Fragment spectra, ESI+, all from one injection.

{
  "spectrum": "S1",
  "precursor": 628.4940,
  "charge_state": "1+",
  "peaks": [[611.477, 16], [611.458, 21], [593.542, 6], [593.501, 7], [593.454, 16, "C39H61O4+ (H2O + NH3 lost)"], [592.561, 6], [574.529, 7], [337.272, 58, "C21H37O3+"], [335.256, 100, "C21H35O3+"], [333.247, 34, "C24H31N+•"], [331.225, 5, "C21H31O3+"], [261.224, 5], [259.204, 14, "C18H27O+"], [257.192, 10, "C18H25O+"], [241.197, 7, "C18H25+"], [239.184, 5], [187.148, 5, "C14H19+"], [175.150, 9], [173.132, 10, "C13H17+"], [171.115, 7], [161.132, 11, "C12H17+"], [159.119, 5], [147.114, 6], [145.101, 7, "C11H13+"], [135.116, 5, "C10H15+"], [131.086, 5, "C10H11+"], [129.071, 4, "C10H9+"], [121.100, 5, "C9H13+"], [119.084, 5, "C9H11+"], [109.102, 6, "C8H13+"], [107.087, 5, "C8H11+"], [105.070, 6, "C8H9+"], [95.085, 10, "C7H11+"], [93.070, 7, "C7H9+"], [81.070, 7, "C6H9+"], [79.054, 6, "C6H7+"]]
}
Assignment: Ion formula C39H66NO5+; adduct and structure open. Estimated probability 1.00. RT 609 s.

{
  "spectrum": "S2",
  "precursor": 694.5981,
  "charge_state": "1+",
  "peaks": [[676.585, 100, "C42H78NO5+ (H2O lost)"], [676.473, 6], [658.578, 28, "C42H76NO4+ (2 H2O lost)"], [658.547, 2], [641.579, 5], [631.541, 5], [622.536, 2], [425.339, 2], [420.355, 5], [402.323, 5, "C22H44NO5+"], [396.334, 2], [351.330, 31], [335.255, 6], [333.322, 3], [305.292, 2], [298.270, 1], [280.259, 5], [267.223, 2], [263.237, 2], [262.251, 4, "C18H32N+"], [215.184, 2], [189.169, 3], [173.130, 3], [163.157, 1], [161.133, 2], [151.058, 2], [123.115, 3], [109.099, 2], [107.086, 2], [97.108, 2], [91.053, 3], [81.070, 2], [79.057, 1]]
}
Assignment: Ion formula C42H80NO6+; adduct and structure open. Estimated probability 0.92. RT 616 s.
Structure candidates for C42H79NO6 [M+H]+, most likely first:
  24-(17-carboxyheptadecanoylamino)-18-oxotetracosanoic acid, O=C(O)CCCCCCCCCCCCCCCCC(=O)CCCCCCNC(=O)CCCCCCCCCCCCCCCCC(=O)O 0.15
  CCCCCC=CCC=CCCCCCCCCOCC(OCCCCCCCCC=CCC=CCCCCC)C(O)(O)N(C)C(C)(O)O 0.08
  CCCCCCCCCCCCCC=CC(O)C(COC(=O)CCC(=O)O)NC(=O)CCCCCCCCCCCCCCCCCCC 0.04
  something else 0.73

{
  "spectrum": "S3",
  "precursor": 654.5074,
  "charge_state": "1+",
  "peaks": [[637.485, 20, "C41H65O5+ (NH3 lost)"], [636.608, 3], [619.547, 3], [619.476, 25, "C41H63O4+ (H2O + NH3 lost)"], [619.448, 7], [601.515, 4], [411.366, 4], [359.260, 16, "C23H35O3+"], [337.283, 3], [335.259, 100, "C21H35O3+"], [285.220, 7, "C20H29O+"], [267.213, 9], [261.222, 6, "C18H29O+"], [201.164, 7, "C15H21+"], [199.148, 3], [197.138, 3], [187.149, 5, "C14H19+"], [185.136, 3], [175.147, 3], [173.133, 6, "C13H17+"], [161.133, 3], [159.117, 4, "C12H15+"], [145.101, 5, "C11H13+"], [135.118, 4], [133.104, 5], [131.085, 5, "C10H11+"], [121.102, 6, "C9H13+"], [119.086, 3], [109.102, 5, "C8H13+"], [107.086, 4], [105.071, 3], [95.087, 5], [93.070, 5, "C7H9+"], [91.055, 4], [81.072, 5], [79.054, 3]]
}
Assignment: Level 3: DG 18:3_20:5 | C41H64O5 | [M+NH4]+. RT 614 s.

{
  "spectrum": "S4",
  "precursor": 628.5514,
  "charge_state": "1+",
  "peaks": [[611.515, 4], [594.505, 3], [593.549, 7], [593.514, 31, "C37H69O5+ (H2O + NH3 lost)"], [592.555, 2], [578.557, 7], [575.503, 100, "C37H67O4+ (2 H2O + NH3 lost)"], [495.263, 5], [395.354, 2], [383.125, 2], [341.293, 3], [339.318, 3], [339.289, 59, "C21H39O3+"], [337.281, 4], [337.260, 2], [313.277, 22, "C22H35N+•"], [312.274, 1], [311.259, 33, "C19H35O3+"], [299.264, 2], [265.247, 4], [247.241, 2], [161.128, 2], [135.114, 7], [123.115, 2], [121.103, 1], [111.118, 1], [109.113, 2], [97.103, 2], [95.085, 4], [83.087, 2], [81.070, 2], [71.086, 1], [69.072, 2]]
}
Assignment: Ion formula C37H74NO6+; adduct and structure open. Estimated probability 0.93. RT 623 s.

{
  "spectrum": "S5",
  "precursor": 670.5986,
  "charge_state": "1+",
  "peaks": [[670.592, 48, "precursor"], [652.633, 10], [652.584, 100, "C40H78NO5+ (H2O lost)"], [635.526, 22], [634.587, 18], [634.550, 9], [412.360, 3], [411.372, 4], [404.371, 5, "C23H50NO4+"], [394.341, 1], [387.345, 5, "C23H47O4+"], [386.346, 1], [341.307, 3], [325.310, 13, "C21H41O2+"], [312.322, 10], [282.277, 5, "C18H36NO+"], [266.291, 2], [109.104, 1], [105.071, 4, "C8H9+"], [95.086, 3], [81.070, 7, "C6H9+"], [80.054, 2], [60.046, 2]]
}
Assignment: Ion formula probably C40H80NO6+. Estimated probability 0.88. RT 618 s.

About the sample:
Source given for the study: unidentified soil organisms
MS platform: TripleTOF 5600
Material: soil
Method: positive mode, TripleTOF 5600
Study: Nitrogen deposition soil samples
